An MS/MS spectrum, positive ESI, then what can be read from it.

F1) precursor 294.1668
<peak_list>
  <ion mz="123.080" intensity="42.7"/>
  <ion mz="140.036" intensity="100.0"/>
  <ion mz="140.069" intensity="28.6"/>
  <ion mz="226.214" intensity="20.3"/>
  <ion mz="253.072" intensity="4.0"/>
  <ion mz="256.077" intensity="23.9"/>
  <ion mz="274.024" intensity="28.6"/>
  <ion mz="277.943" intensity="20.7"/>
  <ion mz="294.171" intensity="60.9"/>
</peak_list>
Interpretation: The ion is C14H25NNaO4+. This ion alone may not settle the call. Confidence 0.95. Retention time: 4.3 min.
Assigned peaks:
- 294.171: precursor
- 140.069: C5H11NNaO2+ (C9H14O2 lost)
- 140.036: C6H6NO3+ (C8H19NaO lost)

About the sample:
Sample origin: Homo sapiens
Acquired on: maXis
Preparation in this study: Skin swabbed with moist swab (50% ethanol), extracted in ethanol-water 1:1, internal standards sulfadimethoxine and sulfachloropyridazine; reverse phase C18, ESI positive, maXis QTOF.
Clinical group: healthy
Material: facial skin swab
Extract: ethanol-water 1:1
Method: C18 reverse phase, ESI positive, maXis
Study: Shiseido skin samples
Tags: skin, beauty products
